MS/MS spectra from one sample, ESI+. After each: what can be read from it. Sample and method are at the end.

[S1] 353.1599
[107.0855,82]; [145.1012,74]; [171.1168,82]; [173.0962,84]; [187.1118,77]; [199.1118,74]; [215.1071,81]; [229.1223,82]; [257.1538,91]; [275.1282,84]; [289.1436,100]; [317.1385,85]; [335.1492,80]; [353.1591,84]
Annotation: C18H25O7+; most likely C18H24O7 as [M+H]+. No structure assigned. Estimated probability 0.85. Retention time: 367 s.
Peak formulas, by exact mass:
- 353.1591 = C18H25O7+ precursor
- 335.1492 = C18H23O6+
- 317.1385 = C18H21O5+
- 289.1436 = C17H21O4+
- 275.1282 = C16H19O4+
- 257.1538 = C17H21O2+
- 229.1223 = C15H17O2+
- 215.1071 = C14H15O2+
- 199.1118 = C14H15O+
- 187.1118 = C13H15O+
- 173.0962 = C12H13O+
- 171.1168 = C13H15+
- 145.1012 = C11H13+
- 107.0855 = C8H11+

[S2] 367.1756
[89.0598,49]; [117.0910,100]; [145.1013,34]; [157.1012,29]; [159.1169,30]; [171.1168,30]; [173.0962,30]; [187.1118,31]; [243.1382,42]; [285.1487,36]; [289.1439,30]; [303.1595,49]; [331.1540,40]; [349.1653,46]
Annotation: C19H27O7+; most likely C19H26O7 as [M+H]+. No structure assigned. Estimated probability 0.92. Retention time: 369 s.
Peak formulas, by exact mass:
- 349.1653 = C19H25O6+
- 331.1540 = C19H23O5+
- 303.1595 = C18H23O4+
- 289.1439 = C17H21O4+
- 285.1487 = C18H21O3+
- 243.1382 = C16H19O2+
- 187.1118 = C13H15O+
- 173.0962 = C12H13O+
- 171.1168 = C13H15+
- 159.1169 = C12H15+
- 157.1012 = C12H13+
- 145.1013 = C11H13+
- 117.0910 = C6H13O2+
- 89.0598 = C4H9O2+

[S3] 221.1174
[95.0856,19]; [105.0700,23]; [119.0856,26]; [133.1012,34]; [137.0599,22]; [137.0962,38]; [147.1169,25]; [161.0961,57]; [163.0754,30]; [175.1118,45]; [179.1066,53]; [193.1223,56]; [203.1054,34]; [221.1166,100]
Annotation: Ion formula C13H17O3+; adduct and structure open. Estimated probability 1.00. Retention time: 368 s.
Peak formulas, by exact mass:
- 221.1166 = C13H17O3+ precursor
- 193.1223 = C12H17O2+
- 179.1066 = C11H15O2+
- 175.1118 = C12H15O+
- 163.0754 = C10H11O2+
- 161.0961 = C11H13O+
- 147.1169 = C11H15+
- 137.0962 = C9H13O+
- 137.0599 = C8H9O2+
- 133.1012 = C10H13+
- 119.0856 = C9H11+
- 105.0700 = C8H9+
- 95.0856 = C7H11+

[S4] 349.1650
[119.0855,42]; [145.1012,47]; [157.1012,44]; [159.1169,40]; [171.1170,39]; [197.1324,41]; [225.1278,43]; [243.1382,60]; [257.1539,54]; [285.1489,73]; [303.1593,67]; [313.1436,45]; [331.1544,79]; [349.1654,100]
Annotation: Ion formula C19H25O6+; adduct and structure open. Estimated probability 1.00. Retention time: 370 s.
Peak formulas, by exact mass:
- 349.1654 = C19H25O6+ precursor
- 331.1544 = C19H23O5+
- 313.1436 = C19H21O4+
- 303.1593 = C18H23O4+
- 285.1489 = C18H21O3+
- 257.1539 = C17H21O2+
- 243.1382 = C16H19O2+
- 225.1278 = C16H17O+
- 197.1324 = C15H17+
- 171.1170 = C13H15+
- 159.1169 = C12H15+
- 157.1012 = C12H13+
- 145.1012 = C11H13+
- 119.0855 = C9H11+

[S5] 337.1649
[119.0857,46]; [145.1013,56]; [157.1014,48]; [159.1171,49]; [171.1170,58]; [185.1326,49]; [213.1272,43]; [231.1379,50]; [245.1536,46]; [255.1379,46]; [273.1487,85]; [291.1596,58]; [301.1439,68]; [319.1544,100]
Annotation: C18H25O6+; most likely C18H24O6 as [M+H]+. No structure assigned. Estimated probability 0.94. Retention time: 366 s.
Peak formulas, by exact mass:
- 319.1544 = C18H23O5+
- 301.1439 = C18H21O4+
- 291.1596 = C17H23O4+
- 273.1487 = C17H21O3+
- 255.1379 = C17H19O2+
- 245.1536 = C16H21O2+
- 231.1379 = C15H19O2+
- 213.1272 = C15H17O+
- 185.1326 = C14H17+
- 171.1170 = C13H15+
- 159.1171 = C12H15+
- 157.1014 = C12H13+
- 145.1013 = C11H13+
- 119.0857 = C9H11+

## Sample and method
Source given for the study: environmental samples
Acquired on: Q Exactive
Material: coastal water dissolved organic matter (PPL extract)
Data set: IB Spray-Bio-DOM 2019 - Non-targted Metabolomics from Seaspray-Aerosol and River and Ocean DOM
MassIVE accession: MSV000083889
